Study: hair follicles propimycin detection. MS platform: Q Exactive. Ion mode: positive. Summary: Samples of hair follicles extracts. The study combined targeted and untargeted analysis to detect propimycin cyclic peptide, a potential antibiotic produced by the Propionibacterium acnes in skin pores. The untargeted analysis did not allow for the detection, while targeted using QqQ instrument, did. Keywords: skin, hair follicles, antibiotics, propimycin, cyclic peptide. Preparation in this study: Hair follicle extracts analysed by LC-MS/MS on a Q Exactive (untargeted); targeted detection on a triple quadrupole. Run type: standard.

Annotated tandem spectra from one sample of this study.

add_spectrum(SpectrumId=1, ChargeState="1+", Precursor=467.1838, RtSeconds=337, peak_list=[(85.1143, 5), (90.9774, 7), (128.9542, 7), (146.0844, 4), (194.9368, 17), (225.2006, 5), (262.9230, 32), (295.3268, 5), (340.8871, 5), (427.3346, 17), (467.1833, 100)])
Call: Unknown.

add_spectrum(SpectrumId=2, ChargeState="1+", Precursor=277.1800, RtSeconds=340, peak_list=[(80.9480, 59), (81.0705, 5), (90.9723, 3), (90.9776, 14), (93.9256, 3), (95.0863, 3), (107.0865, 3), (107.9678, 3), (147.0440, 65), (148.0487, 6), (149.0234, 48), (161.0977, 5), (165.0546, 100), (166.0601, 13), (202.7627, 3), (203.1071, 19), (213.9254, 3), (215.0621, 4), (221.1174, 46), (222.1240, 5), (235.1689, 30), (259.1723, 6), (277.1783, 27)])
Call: Likely formula C17H24O3 ([M+H]+, ion C17H25O3+). Estimated probability 0.96.
Possible structures for C17H24O3 [M+H]+ (probability): 3,5-Di-tert-butyl-4-hydroxycinnamic acid, (E)-, CC(C)(C)c1cc(C=CC(=O)O)cc(C(C)(C)C)c1O, p=0.48 | butyl 3-(4-butoxyphenyl)prop-2-enoate, CCCCOC(=O)C=Cc1ccc(OCCCC)cc1, p=0.03 | other, p=0.49
Fragment ions: 81.0705 = C6H9+ loss of C11H16O3 | 147.0440 = C9H7O2+ loss of C8H18O | 149.0234 = C8H5O3+ loss of C9H20 | 165.0546 = C9H9O3+ loss of C8H16 | 203.1071 = C13H15O2+ loss of C4H10O | 221.1174 = C13H17O3+ loss of C4H8 | 235.1689 = C15H23O2+ loss of C2H2O | 277.1783 = C17H25O3+ precursor

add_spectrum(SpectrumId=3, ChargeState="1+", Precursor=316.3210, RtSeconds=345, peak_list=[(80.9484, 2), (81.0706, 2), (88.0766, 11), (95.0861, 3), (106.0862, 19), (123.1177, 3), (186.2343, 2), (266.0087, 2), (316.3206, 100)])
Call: Composition C19H42NO2+; not identified further. Estimated probability 1.00.
Fragment ions: 81.0706 = C6H9+ | 95.0861 = C7H11+ | 123.1177 = C9H15+ loss of C10H27NO2 | 316.3206 = C19H42NO2+ precursor

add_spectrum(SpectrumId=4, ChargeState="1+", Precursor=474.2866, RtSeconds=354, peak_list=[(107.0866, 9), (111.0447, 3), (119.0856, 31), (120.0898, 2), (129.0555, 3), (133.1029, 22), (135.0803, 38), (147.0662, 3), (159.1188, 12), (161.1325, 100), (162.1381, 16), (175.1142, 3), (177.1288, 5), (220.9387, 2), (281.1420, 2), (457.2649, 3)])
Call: Likely formula C27H36O6 ([M+NH4]+, ion C27H40NO6+). Estimated probability 0.82.
Fragment ions: 107.0866 = C8H11+ | 119.0856 = C9H11+ | 135.0803 = C9H11O+ | 161.1325 = C12H17+ | 177.1288 = C12H17O+

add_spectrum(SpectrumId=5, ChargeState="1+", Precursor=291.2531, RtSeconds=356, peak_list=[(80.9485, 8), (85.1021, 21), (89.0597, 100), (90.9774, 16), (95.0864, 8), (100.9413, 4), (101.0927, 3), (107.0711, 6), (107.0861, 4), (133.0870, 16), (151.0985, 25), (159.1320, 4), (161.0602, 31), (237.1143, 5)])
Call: Likely formula C16H34O4 ([M+H]+, ion C16H35O4+). Class: Organooxygen compounds. Estimated probability 0.95.
Possible structures for C16H34O4 [M+H]+ (probability): 2-[2-(2-decoxyethoxy)ethoxy]ethanol, CCCCCCCCCCOCCOCCOCCO, p=0.30 | 2-[2-[2-(8-methylnonoxy)ethoxy]ethoxy]ethanol, CC(C)CCCCCCCOCCOCCOCCO, p=0.16 | 2-[2-[2-(7-methylnonoxy)ethoxy]ethoxy]ethanol, CCC(C)CCCCCCOCCOCCOCCO, p=0.06 | 2-[2-[2-(3-methylnonoxy)ethoxy]ethoxy]ethanol, CCCCCCC(C)CCOCCOCCOCCO, p=0.06 | other, p=0.42
Fragment ions: 85.1021 = C6H13+ | 95.0864 = C7H11+ loss of C9H24O4 | 107.0711 = C4H11O3+ loss of C12H24O | 107.0861 = C8H11+ loss of C8H24O4

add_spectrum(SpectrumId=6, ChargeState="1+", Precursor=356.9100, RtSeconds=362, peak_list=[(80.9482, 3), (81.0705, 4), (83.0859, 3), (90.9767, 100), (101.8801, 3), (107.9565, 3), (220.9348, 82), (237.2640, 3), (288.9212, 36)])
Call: No confident match or formula.

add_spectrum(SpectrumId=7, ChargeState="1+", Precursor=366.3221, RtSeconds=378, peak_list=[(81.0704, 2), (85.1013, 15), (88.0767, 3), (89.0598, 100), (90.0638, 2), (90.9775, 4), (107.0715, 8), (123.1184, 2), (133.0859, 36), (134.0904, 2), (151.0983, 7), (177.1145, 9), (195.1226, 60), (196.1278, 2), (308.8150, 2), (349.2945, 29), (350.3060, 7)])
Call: Likely formula C19H40O5 ([M+NH4]+, ion C19H44NO5+). Class: Organooxygen compounds. Estimated probability 0.99.
Possible structures for C19H40O5 [M+NH4]+ (probability): 2-[2-[2-(2-undecoxyethoxy)ethoxy]ethoxy]ethanol, CCCCCCCCCCCOCCOCCOCCOCCO, p=0.49 | other, p=0.51
Fragment ions: 85.1013 = C6H13+ | 107.0715 = C4H11O3+ | 195.1226 = C8H19O5+ loss of C11H25N | 349.2945 = C19H41O5+ loss of NH3

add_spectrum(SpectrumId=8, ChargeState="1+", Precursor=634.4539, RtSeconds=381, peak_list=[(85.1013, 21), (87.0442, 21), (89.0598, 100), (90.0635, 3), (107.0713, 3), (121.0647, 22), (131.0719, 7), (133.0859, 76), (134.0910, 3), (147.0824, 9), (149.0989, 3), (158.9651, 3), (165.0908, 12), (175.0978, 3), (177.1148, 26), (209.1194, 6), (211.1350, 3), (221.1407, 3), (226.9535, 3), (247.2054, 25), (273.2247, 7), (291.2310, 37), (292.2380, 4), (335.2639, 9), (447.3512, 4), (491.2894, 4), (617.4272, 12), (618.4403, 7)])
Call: Composition C33H64NO10+; not identified further. Class: Phenol ethers. Estimated probability 1.00.
Fragment ions: 85.1013 = C6H13+ | 87.0442 = C4H7O2+ | 89.0598 = C4H9O2+ | 121.0647 = C8H9O+ | 133.0859 = C6H13O3+ | 165.0908 = C10H13O2+ | 247.2054 = C17H27O+ | 291.2310 = C19H31O2+ | 617.4272 = C33H61O10+ loss of NH3

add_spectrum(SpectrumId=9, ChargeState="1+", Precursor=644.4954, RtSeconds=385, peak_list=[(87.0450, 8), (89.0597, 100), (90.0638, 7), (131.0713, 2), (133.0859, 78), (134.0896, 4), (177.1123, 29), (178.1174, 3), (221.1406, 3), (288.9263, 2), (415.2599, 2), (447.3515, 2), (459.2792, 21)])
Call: Likely formula C32H66O11 ([M+NH4]+, ion C32H70NO11+). Class: Organooxygen compounds. Estimated probability 0.90.
Possible structures for C32H66O11 [M+NH4]+ (probability): CCCCCCCCCCCCOCCOCCOCCOCCOCCOCCOCCOCCOCCOCCO, p=0.37 | CC(C)CC(C)CC(CC(C)C)OCCOCCOCCOCCOCCOCCOCCOCCOCCOCCO, p=0.06 | CCCCCCCCCCC(C)OCCOCCOCCOCCOCCOCCOCCOCCOCCOCCO (in silico), p=0.04 | other, p=0.53
Fragment ions: 87.0450 = C4H7O2+ | 89.0597 = C4H9O2+ | 133.0859 = C6H13O3+ | 177.1123 = C8H17O4+ | 459.2792 = C20H43O11+ loss of C12H27N

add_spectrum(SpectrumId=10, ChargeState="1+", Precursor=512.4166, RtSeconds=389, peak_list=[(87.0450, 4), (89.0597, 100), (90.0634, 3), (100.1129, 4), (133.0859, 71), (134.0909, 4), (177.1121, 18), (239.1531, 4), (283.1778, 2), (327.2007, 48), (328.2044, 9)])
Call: Likely formula C26H54O8 ([M+NH4]+, ion C26H58NO8+). Class: Organooxygen compounds. Estimated probability 0.96.
Possible structures for C26H54O8 [M+NH4]+ (probability): Dodecylheptaglycol, CCCCCCCCCCCCOCCOCCOCCOCCOCCOCCOCCO, p=0.30 | CCCCCCCCCCC(C)OCCOCCOCCOCCOCCOCCOCCO (in silico), p=0.05 | other, p=0.65
Fragment ions: 87.0450 = C4H7O2+ | 89.0597 = C4H9O2+ | 133.0859 = C6H13O3+ | 177.1121 = C8H17O4+ | 327.2007 = C14H31O8+ loss of C12H27N

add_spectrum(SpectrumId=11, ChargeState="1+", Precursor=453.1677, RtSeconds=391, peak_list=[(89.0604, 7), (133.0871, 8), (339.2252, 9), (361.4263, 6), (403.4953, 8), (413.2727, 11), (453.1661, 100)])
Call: Not annotated.

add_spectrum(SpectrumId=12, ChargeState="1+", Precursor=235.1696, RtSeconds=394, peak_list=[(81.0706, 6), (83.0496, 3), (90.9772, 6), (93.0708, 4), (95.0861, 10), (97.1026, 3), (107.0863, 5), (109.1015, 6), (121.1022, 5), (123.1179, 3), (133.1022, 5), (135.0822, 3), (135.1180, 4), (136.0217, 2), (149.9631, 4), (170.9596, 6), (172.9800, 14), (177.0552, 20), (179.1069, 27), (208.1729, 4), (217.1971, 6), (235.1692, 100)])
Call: Composition C15H23O2+; not identified further. Estimated probability 0.92.
Possible structures for C15H22O2 [M+H]+ (probability): CC(C)=CCCC(C)=CCC1OC(=O)C=C1C, p=0.05 | Drimenin, CC1(C)CCCC2(C)C3C(=O)OCC3=CCC12, p=0.05 | C=C1CC(CC=C(C)CCC=C(C)C)C(=O)O1, p=0.04 | other, p=0.86
Fragment ions: 81.0706 = C6H9+ loss of C9H14O2 | 83.0496 = C5H7O+ loss of C10H16O | 93.0708 = C7H9+ loss of C8H14O2 | 95.0861 = C7H11+ loss of C8H12O2 | 107.0863 = C8H11+ loss of C7H12O2 | 109.1015 = C8H13+ loss of C7H10O2 | 121.1022 = C9H13+ loss of C6H10O2 | 123.1179 = C9H15+ loss of C6H8O2 | 133.1022 = C10H13+ loss of C5H10O2 | 135.1180 = C10H15+ loss of C5H8O2 | 179.1069 = C11H15O2+ loss of C4H8 | 235.1692 = C15H23O2+ precursor

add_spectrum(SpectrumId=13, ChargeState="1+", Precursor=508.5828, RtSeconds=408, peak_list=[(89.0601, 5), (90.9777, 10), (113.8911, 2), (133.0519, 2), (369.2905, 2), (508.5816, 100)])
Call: Not annotated.

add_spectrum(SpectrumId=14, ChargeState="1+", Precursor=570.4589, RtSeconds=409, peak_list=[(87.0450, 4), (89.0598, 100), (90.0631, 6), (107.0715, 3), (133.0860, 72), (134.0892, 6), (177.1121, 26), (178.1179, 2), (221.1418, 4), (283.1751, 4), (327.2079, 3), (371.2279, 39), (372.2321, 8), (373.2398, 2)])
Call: Likely formula C29H60O9 ([M+NH4]+, ion C29H64NO9+). Class: Organooxygen compounds. Estimated probability 0.96.
Possible structures for C29H60O9 [M+NH4]+ (probability): CCCCCCCCCCCC(C)OCCOCCOCCOCCOCCOCCOCCOCCO, p=0.26 | CCCCCCCCCCCCCOCCOCCOCCOCCOCCOCCOCCOCCO, p=0.14 | CCCCCCCCCCC(CC)OCCOCCOCCOCCOCCOCCOCCOCCO (in silico), p=0.04 | CCCCCCC(CCCCCC)OCCOCCOCCOCCOCCOCCOCCOCCO (in silico), p=0.03 | other, p=0.53
Fragment ions: 89.0598 = C4H9O2+ | 133.0860 = C6H13O3+ | 177.1121 = C8H17O4+ | 283.1751 = C12H27O7+ | 371.2279 = C16H35O9+ loss of C13H29N

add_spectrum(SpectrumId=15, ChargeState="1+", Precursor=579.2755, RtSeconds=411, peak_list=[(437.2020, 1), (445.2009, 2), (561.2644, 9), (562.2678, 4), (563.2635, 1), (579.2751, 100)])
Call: Unassigned.

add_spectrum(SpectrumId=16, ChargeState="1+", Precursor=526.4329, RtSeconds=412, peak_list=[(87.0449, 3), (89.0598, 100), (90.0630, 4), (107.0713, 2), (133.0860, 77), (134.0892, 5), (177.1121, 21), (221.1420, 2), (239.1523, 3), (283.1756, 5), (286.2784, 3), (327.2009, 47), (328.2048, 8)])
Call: Likely formula C27H56O8 ([M+NH4]+, ion C27H60NO8+). Class: Organooxygen compounds. Estimated probability 0.99.
Possible structures for C27H56O8 [M+NH4]+ (probability): CCCCCCCCCCCCCOCCOCCOCCOCCOCCOCCOCCO, p=0.19 | CCCCCCCCCCCC(C)OCCOCCOCCOCCOCCOCCOCCO (in silico), p=0.10 | other, p=0.71
Fragment ions: 283.1756 = C12H27O7+ | 327.2009 = C14H31O8+ loss of C13H29N

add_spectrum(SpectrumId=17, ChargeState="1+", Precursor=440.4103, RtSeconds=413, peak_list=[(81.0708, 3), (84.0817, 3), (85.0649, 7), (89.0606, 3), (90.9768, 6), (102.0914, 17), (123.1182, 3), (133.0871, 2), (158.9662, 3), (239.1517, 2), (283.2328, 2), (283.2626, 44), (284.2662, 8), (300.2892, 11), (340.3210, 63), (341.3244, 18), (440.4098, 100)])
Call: Likely formula C27H53NO3 ([M+H]+, ion C27H54NO3+). Estimated probability 0.94.
Possible structures for C27H53NO3 [M+H]+ (probability): CCCCCCCCCCCCCCCC(=O)OCCN1C(C)(C)CC(O)CC1(C)C (in silico), p=0.20 | other, p=0.80
Fragment ions: 81.0708 = C6H9+ | 84.0817 = C5H10N+ | 85.0649 = C5H9O+ | 102.0914 = C5H12NO+ | 123.1182 = C9H15+ | 283.2626 = C18H35O2+ loss of C9H19NO | 300.2892 = C18H38NO2+ loss of C9H16O | 340.3210 = C21H42NO2+ loss of C6H12O | 440.4098 = C27H54NO3+ precursor

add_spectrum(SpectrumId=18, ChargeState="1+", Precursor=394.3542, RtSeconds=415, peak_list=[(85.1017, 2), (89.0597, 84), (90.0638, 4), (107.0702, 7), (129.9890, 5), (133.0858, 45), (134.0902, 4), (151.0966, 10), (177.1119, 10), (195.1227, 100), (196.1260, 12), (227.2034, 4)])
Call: Likely formula C21H44O5 ([M+NH4]+, ion C21H48NO5+). Class: Organooxygen compounds. Estimated probability 0.98.
Possible structures for C21H44O5 [M+NH4]+ (probability): 2-[2-[2-(2-tridecoxyethoxy)ethoxy]ethoxy]ethanol, CCCCCCCCCCCCCOCCOCCOCCOCCO, p=0.13 | 2-[2-[2-(2-tridecan-7-yloxyethoxy)ethoxy]ethoxy]ethanol, CCCCCCC(CCCCCC)OCCOCCOCCOCCO, p=0.06 | CCCCCCCCCCCC(C)OCCOCCOCCOCCO (in silico), p=0.04 | other, p=0.77
Fragment ions: 107.0702 = C4H11O3+ | 151.0966 = C6H15O4+ | 195.1227 = C8H19O5+ loss of C13H29N

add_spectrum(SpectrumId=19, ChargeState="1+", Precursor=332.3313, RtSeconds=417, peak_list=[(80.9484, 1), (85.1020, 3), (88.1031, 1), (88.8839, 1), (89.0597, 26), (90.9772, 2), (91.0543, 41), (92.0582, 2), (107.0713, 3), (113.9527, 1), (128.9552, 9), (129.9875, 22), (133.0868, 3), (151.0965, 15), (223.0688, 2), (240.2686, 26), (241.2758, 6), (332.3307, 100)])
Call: Benzyl-dimethyl-tetradecylammonium, CCCCCCCCCCCCCC[N+](C)(C)Cc1ccccc1 or a close isomer (C23H42N, [M]+). Class: Benzene and substituted derivatives. Estimated probability 0.91.
Possible structures for C23H42N [M]+ (probability): Benzyl-dimethyl-tetradecylammonium, CCCCCCCCCCCCCC[N+](C)(C)Cc1ccccc1, p=0.91 | other, p=0.09
Fragment ions: 85.1020 = C6H13+ | 91.0543 = C7H7+ | 240.2686 = C16H34N+ loss of C7H8 | 332.3307 = C23H42N+ precursor

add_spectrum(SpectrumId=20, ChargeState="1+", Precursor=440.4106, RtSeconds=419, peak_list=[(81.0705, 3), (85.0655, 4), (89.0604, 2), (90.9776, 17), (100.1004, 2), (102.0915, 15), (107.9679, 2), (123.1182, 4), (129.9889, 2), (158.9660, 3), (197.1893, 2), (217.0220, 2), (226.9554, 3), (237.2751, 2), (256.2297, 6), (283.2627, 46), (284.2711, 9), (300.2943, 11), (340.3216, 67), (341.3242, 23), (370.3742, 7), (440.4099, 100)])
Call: Not annotated.

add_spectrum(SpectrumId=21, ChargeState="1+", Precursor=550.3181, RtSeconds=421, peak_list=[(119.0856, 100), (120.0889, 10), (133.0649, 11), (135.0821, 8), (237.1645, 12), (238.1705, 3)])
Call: Not annotated.

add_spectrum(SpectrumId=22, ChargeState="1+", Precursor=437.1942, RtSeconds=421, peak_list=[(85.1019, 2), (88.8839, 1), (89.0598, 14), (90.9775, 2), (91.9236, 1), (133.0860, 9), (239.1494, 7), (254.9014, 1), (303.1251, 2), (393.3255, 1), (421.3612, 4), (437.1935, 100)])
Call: Composition C24H30NaO6+; not identified further. This ion alone may not settle the call. Estimated probability 0.91.
Fragment ions: 85.1019 = C6H13+ | 239.1494 = C10H23O6+ loss of C14H7Na | 303.1251 = C17H19O5+ loss of C7H11NaO | 437.1935 = C24H30NaO6+ precursor
